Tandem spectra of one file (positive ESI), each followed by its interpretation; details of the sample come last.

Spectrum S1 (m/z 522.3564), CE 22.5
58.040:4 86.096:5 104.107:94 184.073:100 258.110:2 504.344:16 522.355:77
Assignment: LPC 18:1, C26H52NO7P, [M+H]+; lysophosphatidylcholine by its class-specific fragments. It comes off at 2.1 min.
Annotated peaks: 86.096 = C5H12N+; 104.107 = C5H14NO+; 184.073 = C5H15NO4P+; 504.344 = C26H51NO6P+ (H2O lost); 522.355 = C26H53NO7P+ (precursor)

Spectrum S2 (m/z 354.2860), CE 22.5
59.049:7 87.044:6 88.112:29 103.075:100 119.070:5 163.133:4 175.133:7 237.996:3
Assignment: Ion formula C17H40NO6+; adduct and structure open. (p = 0.99). It comes off at 1.4 min.
Annotated peaks: 59.049 = C3H7O+; 87.044 = C4H7O2+; 103.075 = C5H11O2+; 119.070 = C5H11O3+; 163.133 = C8H19O3+; 175.133 = C9H19O3+

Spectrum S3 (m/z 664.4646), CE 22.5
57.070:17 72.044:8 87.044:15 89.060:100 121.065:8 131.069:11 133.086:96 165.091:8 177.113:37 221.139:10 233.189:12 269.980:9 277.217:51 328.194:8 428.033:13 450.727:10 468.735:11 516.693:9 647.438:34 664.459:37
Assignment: Ion C34H66NO11+, likely [M+NH4]+ of C34H62O11; structure open. (p = 0.96). It comes off at 1.3 min.
Possible structures for C34H62O11 [M+NH4]+ (probability): Oxtoxynol-10, CC(C)(C)CC(C)(C)c1ccc(OCCOCCOCCOCCOCCOCCOCCOCCOCCOCCO)cc1: 48%; CCCCCCCCc1ccc(OCCOCCOCCOCCOCCOCCOCCOCCOCCOCCO)cc1: 10%; none of these: 42%
Annotated peaks: 57.070 = C4H9+; 87.044 = C4H7O2+; 89.060 = C4H9O2+; 121.065 = C8H9O+; 131.069 = C6H11O3+; 133.086 = C6H13O3+; 165.091 = C10H13O2+; 177.113 = C8H17O4+; 221.139 = C10H21O5+; 233.189 = C16H25O+; 277.217 = C18H29O2+; 647.438 = C34H63O11+ (NH3 lost); 664.459 = C34H66NO11+ (precursor)

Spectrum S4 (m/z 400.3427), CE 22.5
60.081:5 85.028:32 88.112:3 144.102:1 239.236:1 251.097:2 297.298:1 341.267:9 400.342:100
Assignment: Ion formula C23H46NO4+; adduct and structure open. (p = 1.00). It comes off at 1.8 min.
Annotated peaks: 60.081 = C3H10N+; 85.028 = C4H5O2+; 88.112 = C5H14N+; 341.267 = C20H37O4+ (C3H9N lost); 400.342 = C23H46NO4+ (precursor)

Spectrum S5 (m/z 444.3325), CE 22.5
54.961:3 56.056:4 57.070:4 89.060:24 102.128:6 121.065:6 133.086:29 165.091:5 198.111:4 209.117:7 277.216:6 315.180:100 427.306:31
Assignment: Ion formula C24H46NO6+; adduct and structure open. (p = 1.00). It comes off at 1.4 min.
Annotated peaks: 57.070 = C4H9+; 121.065 = C8H9O+; 165.091 = C10H13O2+; 209.117 = C12H17O3+; 315.180 = C16H27O6+; 427.306 = C24H43O6+ (NH3 lost)

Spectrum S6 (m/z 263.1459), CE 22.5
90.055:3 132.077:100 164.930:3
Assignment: Ion formula C8H19N6O4+; adduct and structure open. Likely class: Carboxylic acids and derivatives. (p = 1.00). It comes off at 0.6 min.
Annotated peaks: 132.077 = C4H10N3O2+

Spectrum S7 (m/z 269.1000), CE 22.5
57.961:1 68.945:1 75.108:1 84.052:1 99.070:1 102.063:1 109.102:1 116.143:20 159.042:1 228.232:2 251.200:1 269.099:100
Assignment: Not annotated. It comes off at 1.8 min.

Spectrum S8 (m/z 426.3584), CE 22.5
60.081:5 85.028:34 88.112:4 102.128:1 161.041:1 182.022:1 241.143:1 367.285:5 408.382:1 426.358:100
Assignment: Level 3: CAR 18:1 | C25H47NO4 | [M+H]+. It comes off at 2.1 min.
Annotated peaks: 60.081 = C3H10N+; 85.028 = C4H5O2+; 88.112 = C5H14N+; 367.285 = C22H39O4+ (C3H9N lost); 426.358 = C25H48NO4+ (precursor)

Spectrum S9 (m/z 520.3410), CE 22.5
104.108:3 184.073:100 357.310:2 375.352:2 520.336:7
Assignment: Fragments are those of a lysophosphatidylcholine. Mass fits LPC 18:2, C26H50NO7P, as [M+H]+. It comes off at 1.5 min.
Annotated peaks: 184.073 = C5H15NO4P+; 520.336 = C26H51NO7P+ (precursor)

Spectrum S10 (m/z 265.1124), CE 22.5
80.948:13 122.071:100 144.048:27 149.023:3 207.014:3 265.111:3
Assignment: Ion formula C12H17N4OS+; adduct and structure open. Likely class: Diazines. (p = 1.00). It comes off at 0.7 min.
Annotated peaks: 122.071 = C6H8N3+; 144.048 = C6H10NOS+; 265.111 = C12H17N4OS+ (precursor)

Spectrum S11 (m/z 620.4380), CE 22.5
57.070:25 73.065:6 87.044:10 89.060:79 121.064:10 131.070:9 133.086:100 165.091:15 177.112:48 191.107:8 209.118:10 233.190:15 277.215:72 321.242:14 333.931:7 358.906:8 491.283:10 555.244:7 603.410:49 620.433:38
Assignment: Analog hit: Nonoxynol-9 | CCCCCCCCCc1ccc(OCCOCCOCCOCCOCCOCCOCCOCCOCCO)cc1 | [M+NH4]+ | delta -14.0157 | -CH2. 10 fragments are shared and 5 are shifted. Formula C32H58O10, [M+NH4]+. Suggests one CH2 fewer (demethylated form or lower homolog). Treat the relationship as a lead only. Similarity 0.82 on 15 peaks. It comes off at 1.3 min.
Annotated peaks: 57.070 = C4H9+; 87.044 = C4H7O2+; 89.060 = C4H9O2+; 121.064 = C8H9O+; 131.070 = C6H11O3+; 133.086 = C6H13O3+; 165.091 = C10H13O2+; 177.112 = C8H17O4+; 191.107 = C12H15O2+; 209.118 = C12H17O3+; 233.190 = C16H25O+; 277.215 = C18H29O2+; 321.242 = C20H33O3+; 491.283 = C24H43O10+; 603.410 = C32H59O10+ (NH3 lost); 620.433 = C32H62NO10+ (precursor)

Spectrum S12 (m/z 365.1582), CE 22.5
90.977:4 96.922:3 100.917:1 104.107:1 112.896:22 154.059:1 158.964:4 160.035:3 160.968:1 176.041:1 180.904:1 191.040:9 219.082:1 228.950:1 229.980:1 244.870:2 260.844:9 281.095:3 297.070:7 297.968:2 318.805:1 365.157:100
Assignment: No annotation. It comes off at 0.7 min.

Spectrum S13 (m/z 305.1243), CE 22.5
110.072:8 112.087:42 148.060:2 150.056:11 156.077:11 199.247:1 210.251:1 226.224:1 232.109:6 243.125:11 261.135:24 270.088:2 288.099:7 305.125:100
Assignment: Ion C14H17N4O4+, likely [M+H]+ of C14H16N4O4; structure open. (p = 0.80). It comes off at 0.7 min.
Possible structures for C14H16N4O4 [M+H]+ (probability): Histamine-betaxanthin, O=C(O)C1=CC(=CC=NCCc2cnc[nH]2)CC(C(=O)O)N1: 28%; Cc1ncc(CO)c(C2NC(C(=O)O)Cc3[nH]cnc32)c1O: 7%; Cc1ncc(CO)c(C=NC(Cc2cnc[nH]2)C(=O)O)c1O: 6%; none of these: 59%
Annotated peaks: 110.072 = C5H8N3+; 112.087 = C5H10N3+; 148.060 = C5H10NO4+; 150.056 = C8H8NO2+; 156.077 = C6H10N3O2+; 232.109 = C12H14N3O2+ (C2H3NO2 lost); 243.125 = C13H15N4O+ (CH2O3 lost); 261.135 = C13H17N4O2+ (CO2 lost); 270.088 = C14H12N3O3+ (H2O + NH3 lost); 288.099 = C14H14N3O4+ (NH3 lost); 305.125 = C14H17N4O4+ (precursor)

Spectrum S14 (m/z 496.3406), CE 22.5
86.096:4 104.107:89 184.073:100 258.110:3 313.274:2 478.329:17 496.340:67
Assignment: Level 3: LPC 16:0 | C24H50NO7P | [M+H]+. It comes off at 1.9 min.
Annotated peaks: 86.096 = C5H12N+; 104.107 = C5H14NO+; 184.073 = C5H15NO4P+; 478.329 = C24H49NO6P+ (H2O lost); 496.340 = C24H51NO7P+ (precursor)

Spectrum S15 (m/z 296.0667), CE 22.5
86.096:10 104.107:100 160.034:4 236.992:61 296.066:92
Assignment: Glycero-3-phosphocholine, C[N+](C)(C)CCOP(=O)([O-])OCC(O)CO; C8H20NO6P, [M+K]+. No standard was run. (p = 0.95). It comes off at 0.7 min.
Possible structures for C8H20NO6P [M+K]+ (probability): Glycero-3-phosphocholine, C[N+](C)(C)CCOP(=O)([O-])OCC(O)CO: 95%; none of these: 5%
Annotated peaks: 86.096 = C5H12N+; 104.107 = C5H14NO+ choline; 236.992 = C5H11KO6P+ from *CCOP(=O)([O-])OCC(O)CO; 296.066 = C8H20KNO6P+ (precursor)

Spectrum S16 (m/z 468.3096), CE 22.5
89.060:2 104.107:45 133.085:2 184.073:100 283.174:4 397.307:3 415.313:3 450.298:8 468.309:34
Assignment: lysophosphatidylcholine; LPC 14:0; C22H46NO7P; [M+H]+. It comes off at 1.3 min.
Annotated peaks: 104.107 = C5H14NO+; 184.073 = C5H15NO4P+; 450.298 = C22H45NO6P+ (H2O lost); 468.309 = C22H47NO7P+ (precursor)

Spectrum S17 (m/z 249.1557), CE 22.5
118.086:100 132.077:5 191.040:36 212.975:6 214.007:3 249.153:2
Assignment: Unknown. It comes off at 0.7 min.

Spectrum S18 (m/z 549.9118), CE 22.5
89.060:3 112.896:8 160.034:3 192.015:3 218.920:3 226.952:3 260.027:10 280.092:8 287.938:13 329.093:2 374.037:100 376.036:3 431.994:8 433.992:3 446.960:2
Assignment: No annotation. It comes off at 0.7 min.

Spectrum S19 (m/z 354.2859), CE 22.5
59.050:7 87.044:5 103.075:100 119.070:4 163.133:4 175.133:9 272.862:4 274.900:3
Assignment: Ion C17H40NO6+, likely [M+NH4]+ of C17H36O6; structure open. (p = 0.93). It comes off at 0.2 min.
Possible structures for C17H36O6 [M+NH4]+ (probability): CCCCOCCOCCOCOCCOCCOCCCC: 24%; none of these: 76%
Annotated peaks: 59.050 = C3H7O+; 87.044 = C4H7O2+; 103.075 = C5H11O2+; 119.070 = C5H11O3+; 163.133 = C8H19O3+; 175.133 = C9H19O3+

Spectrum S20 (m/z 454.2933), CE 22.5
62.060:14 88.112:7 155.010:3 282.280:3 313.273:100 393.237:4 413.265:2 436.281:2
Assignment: Fragments are those of a lysophosphatidylethanolamine. Mass fits LPE 16:0, C21H44NO7P, as [M+H]+. It comes off at 1.9 min.
Annotated peaks: 62.060 = C2H8NO+; 88.112 = C5H14N+; 313.273 = C19H37O3+

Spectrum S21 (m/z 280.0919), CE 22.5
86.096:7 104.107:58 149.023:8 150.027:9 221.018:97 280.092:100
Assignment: Glycero-3-phosphocholine, C[N+](C)(C)CCOP(=O)([O-])OCC(O)CO; C8H20NO6P, [M+Na]+. No standard was run. Likely class: Glycerophospholipids. (p = 0.97). It comes off at 0.6 min.
Possible structures for C8H20NO6P [M+Na]+ (probability): Glycero-3-phosphocholine, C[N+](C)(C)CCOP(=O)([O-])OCC(O)CO: 97%; none of these: 3%
Annotated peaks: 86.096 = C5H12N+; 104.107 = C5H14NO+ choline; 221.018 = C5H11NaO6P+ from *CCOP(=O)([O-])OCC(O)CO; 280.092 = C8H20NNaO6P+ (precursor)

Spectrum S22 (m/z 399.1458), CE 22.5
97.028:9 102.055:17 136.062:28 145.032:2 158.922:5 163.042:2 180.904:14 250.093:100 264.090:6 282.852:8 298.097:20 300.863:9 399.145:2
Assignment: [M]+ of S-adenosyl-L-methionine (C15H23N6O5S); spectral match. C[S+](CCC(N)C(=O)O)CC1OC(n2cnc3c(N)ncnc32)C(O)C1O. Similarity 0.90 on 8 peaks. It comes off at 1.1 min.
Annotated peaks: 97.028 = C5H5O2+; 102.055 = C4H8NO2+ from *CCC(N)C(=O)O; 136.062 = C5H6N5+ protonated adenine; 145.032 = C6H9O2S+; 163.042 = C6H11O3S+; 250.093 = C10H12N5O3+ from *CC1OC(n2cnc3c(N)ncnc32)C(O)C1O; 298.097 = C11H16N5O3S+; 399.145 = C15H23N6O5S+ (precursor)

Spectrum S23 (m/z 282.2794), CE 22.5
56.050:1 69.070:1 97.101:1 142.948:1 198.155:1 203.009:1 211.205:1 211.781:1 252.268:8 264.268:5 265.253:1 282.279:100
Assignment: Ion formula C18H36NO+; adduct and structure open. (p = 1.00). It comes off at 1.7 min.
Annotated peaks: 56.050 = C3H6N+; 69.070 = C5H9+; 97.101 = C7H13+; 211.205 = C14H27O+ (C4H9N lost); 252.268 = C17H34N+ (CH2O lost); 264.268 = C18H34N+ (H2O lost); 265.253 = C18H33O+ (NH3 lost); 282.279 = C18H36NO+ (precursor)

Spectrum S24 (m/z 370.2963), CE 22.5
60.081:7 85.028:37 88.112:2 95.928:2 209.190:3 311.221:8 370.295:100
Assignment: [M+H]+ of CAR 14:1, C21H39NO4 (rule-based lipid annotation). It comes off at 1.0 min.
Annotated peaks: 60.081 = C3H10N+; 85.028 = C4H5O2+; 88.112 = C5H14N+; 209.190 = C14H25O+; 311.221 = C18H31O4+ (C3H9N lost); 370.295 = C21H40NO4+ (precursor)

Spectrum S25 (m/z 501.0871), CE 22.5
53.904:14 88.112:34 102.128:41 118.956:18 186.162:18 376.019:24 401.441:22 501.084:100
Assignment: Ion formula C23H21F3KN2O3S+; adduct and structure open. Another ion of the same compound would help confirm this. (p = 0.90). It comes off at 2.2 min.
Annotated peaks: 88.112 = C5H14N+; 102.128 = C6H16N+; 118.956 = CH4KO2S+; 501.084 = C23H21F3KN2O3S+ (precursor)

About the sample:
Organism: Homo sapiens
Instrument: Thermo Q Exactive Orbitrap
Time: 24 h
Material: HepG2 cells
Method: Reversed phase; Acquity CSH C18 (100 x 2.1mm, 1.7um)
Strain: HepG2
Treatment: untreated control
Project: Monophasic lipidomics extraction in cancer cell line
